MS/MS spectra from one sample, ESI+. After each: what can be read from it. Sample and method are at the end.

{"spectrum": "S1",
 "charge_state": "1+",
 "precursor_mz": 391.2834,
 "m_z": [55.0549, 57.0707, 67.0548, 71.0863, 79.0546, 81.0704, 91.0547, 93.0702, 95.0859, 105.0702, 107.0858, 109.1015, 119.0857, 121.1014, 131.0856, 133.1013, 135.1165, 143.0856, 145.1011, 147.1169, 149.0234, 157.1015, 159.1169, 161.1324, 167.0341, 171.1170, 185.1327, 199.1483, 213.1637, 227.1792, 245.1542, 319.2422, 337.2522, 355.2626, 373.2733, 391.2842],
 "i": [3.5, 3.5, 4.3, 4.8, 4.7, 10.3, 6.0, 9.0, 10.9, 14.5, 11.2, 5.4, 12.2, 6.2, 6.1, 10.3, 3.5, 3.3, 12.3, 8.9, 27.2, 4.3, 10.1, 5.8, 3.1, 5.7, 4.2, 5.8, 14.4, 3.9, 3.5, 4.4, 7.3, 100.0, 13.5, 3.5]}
Putatively cholic acid (C24H40O5, [M+H-H2O]+): CC(CCC(=O)O)C1CCC2C3C(O)CC4CC(O)CCC4(C)C3CC(O)C12C. Compound class: Lipids and lipid-like molecules > Steroids and steroid derivatives. Retention 2.7 min.
Peaks:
55.0549 C4H7+
67.0548 C5H7+
79.0546 C6H7+
81.0704 C6H9+
91.0547 C7H7+
93.0702 C7H9+
95.0859 C7H11+
105.0702 C8H9+
107.0858 C8H11+
109.1015 C8H13+
119.0857 C9H11+
121.1014 C9H13+
131.0856 C10H11+
133.1013 C10H13+
135.1165 C10H15+
143.0856 C11H11+
145.1011 C11H13+
147.1169 C11H15+
157.1015 C12H13+
159.1169 C12H15+
161.1324 C12H17+
171.1170 C13H15+
185.1327 C14H17+
199.1483 C15H19+ (C9H20O4 lost)
213.1637 C16H21+ (C8H18O4 lost)
227.1792 C17H23+ (C7H16O4 lost)
245.1542 C16H21O2+ (C8H18O2 lost)
337.2522 C24H33O+ (3 H2O lost)
355.2626 C24H35O2+ (2 H2O lost)
373.2733 C24H37O3+ (H2O lost)
391.2842 C24H39O4+ (precursor)

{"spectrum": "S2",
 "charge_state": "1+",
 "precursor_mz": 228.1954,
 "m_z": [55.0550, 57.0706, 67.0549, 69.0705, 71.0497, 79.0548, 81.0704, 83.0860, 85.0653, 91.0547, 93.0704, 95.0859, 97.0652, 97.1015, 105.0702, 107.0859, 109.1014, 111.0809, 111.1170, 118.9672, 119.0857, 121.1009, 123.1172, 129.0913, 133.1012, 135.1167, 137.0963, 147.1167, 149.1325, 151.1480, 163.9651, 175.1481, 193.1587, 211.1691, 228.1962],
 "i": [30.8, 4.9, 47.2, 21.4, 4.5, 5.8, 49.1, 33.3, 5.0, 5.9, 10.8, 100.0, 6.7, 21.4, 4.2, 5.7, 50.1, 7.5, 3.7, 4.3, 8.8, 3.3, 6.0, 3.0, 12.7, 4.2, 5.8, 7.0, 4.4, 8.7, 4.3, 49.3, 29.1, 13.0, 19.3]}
The ion is C13H26NO2+. Likely class: Fatty Acyls. Estimated probability 1.00. Retention 2.7 min.
Peaks:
55.0550 C4H7+ (C9H19NO2 lost)
57.0706 C4H9+ (C9H17NO2 lost)
67.0549 C5H7+ (C8H19NO2 lost)
69.0705 C5H9+ (C8H17NO2 lost)
71.0497 C4H7O+ (C9H19NO lost)
79.0548 C6H7+ (C7H19NO2 lost)
81.0704 C6H9+ (C7H17NO2 lost)
83.0860 C6H11+ (C7H15NO2 lost)
85.0653 C5H9O+ (C8H17NO lost)
91.0547 C7H7+ (C6H19NO2 lost)
93.0704 C7H9+ (C6H17NO2 lost)
95.0859 C7H11+ (C6H15NO2 lost)
97.0652 C6H9O+ (C7H17NO lost)
97.1015 C7H13+ (C6H13NO2 lost)
105.0702 C8H9+ (C5H17NO2 lost)
107.0859 C8H11+ (C5H15NO2 lost)
109.1014 C8H13+ (C5H13NO2 lost)
111.0809 C7H11O+ (C6H15NO lost)
119.0857 C9H11+ (C4H15NO2 lost)
123.1172 C9H15+ (C4H11NO2 lost)
133.1012 C10H13+ (C3H13NO2 lost)
135.1167 C10H15+ (C3H11NO2 lost)
147.1167 C11H15+ (C2H11NO2 lost)
149.1325 C11H17+ (C2H9NO2 lost)
151.1480 C11H19+ (C2H7NO2 lost)
175.1481 C13H19+ (2 H2O + NH3 lost)
193.1587 C13H21O+ (H2O + NH3 lost)
211.1691 C13H23O2+ (NH3 lost)
228.1962 C13H26NO2+ (precursor)

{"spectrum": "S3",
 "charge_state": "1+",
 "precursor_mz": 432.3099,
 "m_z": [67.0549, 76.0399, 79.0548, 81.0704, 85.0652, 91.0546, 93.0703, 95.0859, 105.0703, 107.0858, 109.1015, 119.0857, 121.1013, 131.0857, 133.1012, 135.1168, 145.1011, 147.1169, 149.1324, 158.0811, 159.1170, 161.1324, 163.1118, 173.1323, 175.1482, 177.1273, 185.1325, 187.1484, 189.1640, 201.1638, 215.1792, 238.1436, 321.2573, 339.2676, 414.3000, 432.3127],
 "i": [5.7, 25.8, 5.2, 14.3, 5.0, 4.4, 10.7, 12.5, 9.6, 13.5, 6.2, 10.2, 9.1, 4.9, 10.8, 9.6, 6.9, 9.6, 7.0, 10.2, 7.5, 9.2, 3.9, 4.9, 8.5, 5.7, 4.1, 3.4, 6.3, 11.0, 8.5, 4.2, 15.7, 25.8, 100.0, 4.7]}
Neutral formula C26H43NO5 ([M+H-H2O]+); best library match Glycoursodeoxycholic acid, SMILES CC(CCC(O)=NCC(=O)O)C1CCC2C3C(O)CC4CC(O)CCC4(C)C3CCC12C. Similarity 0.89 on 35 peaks. Retention 2.7 min.
Peaks:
76.0399 C2H6NO2+
81.0704 C6H9+
93.0703 C7H9+
95.0859 C7H11+
105.0703 C8H9+
107.0858 C8H11+
109.1015 C8H13+
119.0857 C9H11+
121.1013 C9H13+
133.1012 C10H13+
135.1168 C10H15+
145.1011 C11H13+
147.1169 C11H15+
149.1324 C11H17+
158.0811 C7H12NO3+ from *C(C)CCC(O)=NCC(=O)O
159.1170 C12H15+
161.1324 C12H17+
163.1118 C11H15O+
173.1323 C13H17+
175.1482 C13H19+
177.1273 C12H17O+
185.1325 C14H17+
187.1484 C14H19+
189.1640 C14H21+
201.1638 C15H21+
215.1792 C16H23+
238.1436 C13H20NO3+ (C13H22O lost)
321.2573 C24H33+ (C2H9NO4 lost)
339.2676 C24H35O+ (C2H7NO3 lost)
414.3000 C26H40NO3+ (H2O lost)
432.3127 C26H42NO4+ (precursor)

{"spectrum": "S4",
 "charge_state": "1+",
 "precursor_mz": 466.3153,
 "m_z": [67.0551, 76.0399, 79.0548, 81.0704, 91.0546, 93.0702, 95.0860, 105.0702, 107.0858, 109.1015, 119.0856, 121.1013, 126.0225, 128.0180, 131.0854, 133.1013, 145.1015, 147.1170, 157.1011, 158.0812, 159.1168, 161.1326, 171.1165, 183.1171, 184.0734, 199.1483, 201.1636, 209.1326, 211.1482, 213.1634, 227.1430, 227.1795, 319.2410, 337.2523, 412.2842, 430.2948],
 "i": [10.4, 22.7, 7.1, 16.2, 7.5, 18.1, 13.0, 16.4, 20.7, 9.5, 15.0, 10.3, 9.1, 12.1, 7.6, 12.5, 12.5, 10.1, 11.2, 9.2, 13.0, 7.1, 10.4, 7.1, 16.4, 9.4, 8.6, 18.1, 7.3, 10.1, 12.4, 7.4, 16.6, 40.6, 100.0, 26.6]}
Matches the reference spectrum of glycocholic acid. Formula C26H43NO6, ion [M+H]+, structure CC(CCC(=O)NCC(=O)O)C1CCC2C3C(O)CC4CC(O)CCC4(C)C3CC(O)C12C. (Lipids and lipid-like molecules / Steroids and steroid derivatives). Retention 2.7 min.
Peaks:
67.0551 C5H7+
76.0399 C2H6NO2+
79.0548 C6H7+
81.0704 C6H9+
91.0546 C7H7+
93.0702 C7H9+
95.0860 C7H11+
105.0702 C8H9+
107.0858 C8H11+
109.1015 C8H13+
119.0856 C9H11+
121.1013 C9H13+
131.0854 C10H11+
133.1013 C10H13+
145.1015 C11H13+
147.1170 C11H15+
157.1011 C12H13+
158.0812 C7H12NO3+ from *C(C)CCC(=O)NCC(=O)O
159.1168 C12H15+
161.1326 C12H17+
171.1165 C13H15+
183.1171 C14H15+
199.1483 C15H19+
209.1326 C16H17+
211.1482 C16H19+
213.1634 C16H21+
227.1430 C16H19O+
227.1795 C17H23+
337.2523 C24H33O+ (C2H11NO5 lost)
412.2842 C26H38NO3+ (3 H2O lost)
430.2948 C26H40NO4+ (2 H2O lost)

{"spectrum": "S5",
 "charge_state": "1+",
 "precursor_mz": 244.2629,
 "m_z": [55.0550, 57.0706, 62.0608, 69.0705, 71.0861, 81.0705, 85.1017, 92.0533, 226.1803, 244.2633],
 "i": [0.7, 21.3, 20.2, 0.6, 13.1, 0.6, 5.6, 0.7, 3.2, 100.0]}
Ion C15H34NO+, likely [M+H]+ of C15H33NO; structure open. Estimated probability 0.99. Retention 2.7 min.
Structure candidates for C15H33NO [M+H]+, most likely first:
2-(tridecan-2-ylamino)ethanol, CCCCCCCCCCCC(C)NCCO (0.16)
not listed (0.84)
Peaks:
57.0706 C4H9+ (C11H25NO lost)
62.0608 C2H8NO+ (C13H26 lost)
71.0861 C5H11+ (C10H23NO lost)
85.1017 C6H13+ (C9H21NO lost)
244.2633 C15H34NO+ (precursor)

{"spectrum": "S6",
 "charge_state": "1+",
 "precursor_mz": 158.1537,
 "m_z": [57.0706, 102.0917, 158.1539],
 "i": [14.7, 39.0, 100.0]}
Ion C9H20NO+, likely [M+H]+ of C9H19NO; structure open. Estimated probability 0.98. Retention 2.7 min.
Peaks:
57.0706 C4H9+ (C5H11NO lost)
102.0917 C5H12NO+ (C4H8 lost)
158.1539 C9H20NO+ (precursor)

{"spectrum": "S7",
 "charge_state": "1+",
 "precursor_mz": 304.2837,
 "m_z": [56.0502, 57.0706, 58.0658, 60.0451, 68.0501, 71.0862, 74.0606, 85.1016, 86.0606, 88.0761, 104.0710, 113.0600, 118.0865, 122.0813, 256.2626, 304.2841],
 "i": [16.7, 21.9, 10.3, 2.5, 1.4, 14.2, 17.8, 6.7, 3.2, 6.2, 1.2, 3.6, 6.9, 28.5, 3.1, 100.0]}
The ion is C17H38NO3+. Likely class: Organonitrogen compounds. Estimated probability 0.97. Retention 2.7 min.
Peaks:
56.0502 C3H6N+
57.0706 C4H9+
58.0658 C3H8N+
60.0451 C2H6NO+
68.0501 C4H6N+
71.0862 C5H11+
74.0606 C3H8NO+
85.1016 C6H13+
86.0606 C4H8NO+
88.0761 C4H10NO+
104.0710 C4H10NO2+
113.0600 C6H9O2+ (C11H29NO lost)
118.0865 C5H12NO2+ (C12H26O lost)
122.0813 C4H12NO3+ (C13H26 lost)
304.2841 C17H38NO3+ (precursor)

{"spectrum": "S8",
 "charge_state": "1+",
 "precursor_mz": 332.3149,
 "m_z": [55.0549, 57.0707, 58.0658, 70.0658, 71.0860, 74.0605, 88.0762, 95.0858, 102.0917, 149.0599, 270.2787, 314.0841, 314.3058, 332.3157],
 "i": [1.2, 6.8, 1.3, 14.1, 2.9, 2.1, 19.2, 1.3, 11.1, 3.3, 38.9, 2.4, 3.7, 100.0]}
The ion is C19H42NO3+. Likely class: Organonitrogen compounds. Estimated probability 0.99. Retention 2.7 min.
Peaks:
57.0707 C4H9+
70.0658 C4H8N+
71.0860 C5H11+
74.0605 C3H8NO+
88.0762 C4H10NO+
102.0917 C5H12NO+
270.2787 C17H36NO+ (C2H6O2 lost)
314.3058 C19H40NO2+ (H2O lost)
332.3157 C19H42NO3+ (precursor)

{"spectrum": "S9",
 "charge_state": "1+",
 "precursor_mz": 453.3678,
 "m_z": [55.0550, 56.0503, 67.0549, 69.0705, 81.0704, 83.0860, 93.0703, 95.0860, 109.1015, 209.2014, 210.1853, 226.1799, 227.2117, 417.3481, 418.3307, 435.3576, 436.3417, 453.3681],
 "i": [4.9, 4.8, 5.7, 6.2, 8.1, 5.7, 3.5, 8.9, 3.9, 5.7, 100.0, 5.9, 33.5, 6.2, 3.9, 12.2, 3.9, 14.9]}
Ion formula probably C26H49N2O4+. Estimated probability 0.87. Retention 2.8 min.
Peaks:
55.0550 C4H7+
56.0503 C3H6N+
67.0549 C5H7+
69.0705 C5H9+
81.0704 C6H9+
83.0860 C6H11+
95.0860 C7H11+
209.2014 C13H25N2+
210.1853 C13H24NO+
226.1799 C13H24NO2+
227.2117 C13H27N2O+
417.3481 C26H45N2O2+ (2 H2O lost)
435.3576 C26H47N2O3+ (H2O lost)
453.3681 C26H49N2O4+ (precursor)

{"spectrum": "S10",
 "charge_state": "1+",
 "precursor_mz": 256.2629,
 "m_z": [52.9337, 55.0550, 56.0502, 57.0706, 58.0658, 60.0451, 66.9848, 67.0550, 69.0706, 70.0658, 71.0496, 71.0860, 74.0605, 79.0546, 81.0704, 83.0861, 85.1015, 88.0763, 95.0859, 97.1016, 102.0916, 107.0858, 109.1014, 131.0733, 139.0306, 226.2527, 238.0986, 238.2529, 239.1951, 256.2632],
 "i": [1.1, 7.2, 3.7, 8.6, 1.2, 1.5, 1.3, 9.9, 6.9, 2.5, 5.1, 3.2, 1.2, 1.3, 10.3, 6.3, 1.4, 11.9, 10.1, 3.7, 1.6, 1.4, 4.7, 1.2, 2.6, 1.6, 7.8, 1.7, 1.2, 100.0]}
Ion C16H34NO+, likely [M+H]+ of C16H33NO; structure open. Estimated probability 0.76. Retention 2.8 min.
Structure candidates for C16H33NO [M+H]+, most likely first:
Palmitamide, CCCCCCCCCCCCCCCC(N)=O (0.19)
not listed (0.81)
Peaks:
55.0550 C4H7+
56.0502 C3H6N+
57.0706 C4H9+ (C12H25NO lost)
58.0658 C3H8N+ (C13H26O lost)
60.0451 C2H6NO+ (C14H28 lost)
67.0550 C5H7+ (C11H27NO lost)
69.0706 C5H9+ (C11H25NO lost)
70.0658 C4H8N+ (C12H26O lost)
71.0496 C4H7O+ (C12H27N lost)
71.0860 C5H11+ (C11H23NO lost)
74.0605 C3H8NO+ (C13H26 lost)
79.0546 C6H7+ (C10H27NO lost)
81.0704 C6H9+ (C10H25NO lost)
83.0861 C6H11+ (C10H23NO lost)
85.1015 C6H13+ (C10H21NO lost)
88.0763 C4H10NO+ (C12H24 lost)
95.0859 C7H11+ (C9H23NO lost)
97.1016 C7H13+ (C9H21NO lost)
102.0916 C5H12NO+ (C11H22 lost)
107.0858 C8H11+ (C8H23NO lost)
109.1014 C8H13+ (C8H21NO lost)
226.2527 C15H32N+ (CH2O lost)
238.2529 C16H32N+ (H2O lost)
256.2632 C16H34NO+ (precursor)

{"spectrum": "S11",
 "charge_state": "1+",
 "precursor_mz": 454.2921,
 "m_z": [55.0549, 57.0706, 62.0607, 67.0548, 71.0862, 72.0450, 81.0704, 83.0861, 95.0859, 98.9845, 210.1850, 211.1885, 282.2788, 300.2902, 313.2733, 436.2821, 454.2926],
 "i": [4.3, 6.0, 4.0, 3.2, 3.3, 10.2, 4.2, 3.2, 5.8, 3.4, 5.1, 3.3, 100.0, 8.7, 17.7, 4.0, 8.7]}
Ion C21H45NO7P+, likely [M+H]+ of C21H44NO7P; structure open. Likely class: Glycerophospholipids. Estimated probability 0.96. Retention 2.8 min.
Peaks:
55.0549 C4H7+
57.0706 C4H9+
72.0450 C3H6NO+
81.0704 C6H9+
95.0859 C7H11+
210.1850 C13H24NO+
282.2788 C18H36NO+ (C3H9O6P lost)
300.2902 C18H38NO2+ (C3H7O5P lost)
313.2733 C19H37O3+ (C2H8NO4P lost)
454.2926 C21H45NO7P+ (precursor)

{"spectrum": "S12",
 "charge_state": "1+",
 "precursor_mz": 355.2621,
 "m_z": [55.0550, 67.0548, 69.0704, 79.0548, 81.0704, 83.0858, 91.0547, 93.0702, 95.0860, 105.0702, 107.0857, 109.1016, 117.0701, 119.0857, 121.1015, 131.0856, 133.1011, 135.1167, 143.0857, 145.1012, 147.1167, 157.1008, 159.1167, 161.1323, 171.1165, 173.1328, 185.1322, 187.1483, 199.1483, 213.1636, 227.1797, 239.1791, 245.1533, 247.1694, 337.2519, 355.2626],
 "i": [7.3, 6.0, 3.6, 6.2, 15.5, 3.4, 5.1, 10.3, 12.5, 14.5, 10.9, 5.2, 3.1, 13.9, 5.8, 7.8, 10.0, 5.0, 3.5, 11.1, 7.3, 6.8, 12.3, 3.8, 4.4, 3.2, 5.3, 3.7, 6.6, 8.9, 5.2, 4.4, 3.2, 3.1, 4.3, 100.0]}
The ion is C24H35O2+. Likely class: Steroids and steroid derivatives. Estimated probability 1.00. Retention 2.8 min.
Structure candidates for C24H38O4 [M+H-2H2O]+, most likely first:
Apocholic acid, CC(CCC(=O)O)C1CCC2=C3CCC4CC(O)CCC4(C)C3CC(O)C21C (0.33)
CC(CCC(=O)O)C1CCC2C3C(O)CC4CCC=CC4(C)C3CC(O)C12C (0.11)
not listed (0.56)
Peaks:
55.0550 C4H7+
67.0548 C5H7+
69.0704 C5H9+
79.0548 C6H7+
81.0704 C6H9+
83.0858 C6H11+
91.0547 C7H7+
93.0702 C7H9+
95.0860 C7H11+
105.0702 C8H9+
107.0857 C8H11+
109.1016 C8H13+
117.0701 C9H9+
119.0857 C9H11+
121.1015 C9H13+
131.0856 C10H11+
133.1011 C10H13+
135.1167 C10H15+
143.0857 C11H11+
145.1012 C11H13+
147.1167 C11H15+
157.1008 C12H13+ (C12H22O2 lost)
159.1167 C12H15+ (C12H20O2 lost)
161.1323 C12H17+ (C12H18O2 lost)
171.1165 C13H15+ (C11H20O2 lost)
173.1328 C13H17+ (C11H18O2 lost)
185.1322 C14H17+ (C10H18O2 lost)
187.1483 C14H19+ (C10H16O2 lost)
199.1483 C15H19+ (C9H16O2 lost)
213.1636 C16H21+ (C8H14O2 lost)
227.1797 C17H23+ (C7H12O2 lost)
239.1791 C18H23+ (C6H12O2 lost)
245.1533 C16H21O2+ (C8H14 lost)
247.1694 C16H23O2+ (C8H12 lost)
337.2519 C24H33O+ (H2O lost)
355.2626 C24H35O2+ (precursor)

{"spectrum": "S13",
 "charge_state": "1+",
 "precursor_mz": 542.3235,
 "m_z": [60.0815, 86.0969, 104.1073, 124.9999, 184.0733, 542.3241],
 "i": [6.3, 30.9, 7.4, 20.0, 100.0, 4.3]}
The ion is C26H50NNaO7P+. Another ion of the same compound would help confirm this. Estimated probability 0.93. Retention 2.8 min.
Peaks:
60.0815 C3H10N+
86.0969 C5H12N+
104.1073 C5H14NO+
542.3241 C26H50NNaO7P+ (precursor)

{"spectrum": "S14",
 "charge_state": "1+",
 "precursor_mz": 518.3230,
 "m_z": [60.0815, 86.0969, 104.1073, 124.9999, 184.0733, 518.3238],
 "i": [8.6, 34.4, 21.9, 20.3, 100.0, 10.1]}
[M+H]+ of LPC 18:3, C26H48NO7P (rule-based lipid annotation). The chain is known only by its carbons and double bonds. Retention 2.8 min.
Peaks:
60.0815 C3H10N+
86.0969 C5H12N+
104.1073 C5H14NO+
124.9999 C2H6O4P+
184.0733 C5H15NO4P+
518.3238 C26H49NO7P+ (precursor)

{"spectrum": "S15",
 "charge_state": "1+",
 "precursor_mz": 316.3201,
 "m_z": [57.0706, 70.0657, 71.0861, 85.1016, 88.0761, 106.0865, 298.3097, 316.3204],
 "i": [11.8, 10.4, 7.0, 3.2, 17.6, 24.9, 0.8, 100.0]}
The ion is C19H42NO2+. Estimated probability 1.00. Retention 2.8 min.
Peaks:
57.0706 C4H9+
71.0861 C5H11+
85.1016 C6H13+
316.3204 C19H42NO2+ (precursor)

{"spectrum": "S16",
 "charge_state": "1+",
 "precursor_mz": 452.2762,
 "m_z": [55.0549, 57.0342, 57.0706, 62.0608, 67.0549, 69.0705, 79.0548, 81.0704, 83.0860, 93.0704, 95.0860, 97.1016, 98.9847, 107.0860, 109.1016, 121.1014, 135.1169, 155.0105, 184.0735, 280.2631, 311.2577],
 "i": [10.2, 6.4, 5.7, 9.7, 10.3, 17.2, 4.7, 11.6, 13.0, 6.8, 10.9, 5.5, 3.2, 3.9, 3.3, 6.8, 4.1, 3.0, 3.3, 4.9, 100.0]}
LPE 16:1, C21H42NO7P, [M+H]+; lysophosphatidylethanolamine by its class-specific fragments. Retention 2.8 min.
Peaks:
55.0549 C4H7+
57.0342 C3H5O+
57.0706 C4H9+
62.0608 C2H8NO+
67.0549 C5H7+
69.0705 C5H9+
79.0548 C6H7+
81.0704 C6H9+
83.0860 C6H11+
93.0704 C7H9+
95.0860 C7H11+
97.1016 C7H13+
121.1014 C9H13+
135.1169 C10H15+
280.2631 C18H34NO+ (C3H9O6P lost)
311.2577 C19H35O3+ (C2H8NO4P lost)

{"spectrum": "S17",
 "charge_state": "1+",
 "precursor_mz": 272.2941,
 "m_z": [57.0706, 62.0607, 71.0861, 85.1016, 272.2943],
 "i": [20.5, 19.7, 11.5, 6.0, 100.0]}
Ion C17H38NO+, likely [M+H]+ of C17H37NO; structure open. Estimated probability 0.99. Retention 2.8 min.
Structure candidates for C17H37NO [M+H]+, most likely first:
CCCCCCCCCCCCCC(C)NCCO (in silico) (0.12)
2-pentadecoxyethanamine, CCCCCCCCCCCCCCCOCCN (0.10)
not listed (0.78)
Peaks:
57.0706 C4H9+
62.0607 C2H8NO+
71.0861 C5H11+
85.1016 C6H13+ (C11H25NO lost)
272.2943 C17H38NO+ (precursor)

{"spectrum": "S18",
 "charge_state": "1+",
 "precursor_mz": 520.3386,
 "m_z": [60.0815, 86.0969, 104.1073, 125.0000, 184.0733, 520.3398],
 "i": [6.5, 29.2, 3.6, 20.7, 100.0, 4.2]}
[M+H]+ of LPC 18:2, C26H50NO7P (rule-based lipid annotation). Retention 2.9 min.
Peaks:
60.0815 C3H10N+
86.0969 C5H12N+
125.0000 C2H6O4P+
184.0733 C5H15NO4P+
520.3398 C26H51NO7P+ (precursor)

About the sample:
Acquired on: Q Exactive Plus
Run type: pooled QC
Method: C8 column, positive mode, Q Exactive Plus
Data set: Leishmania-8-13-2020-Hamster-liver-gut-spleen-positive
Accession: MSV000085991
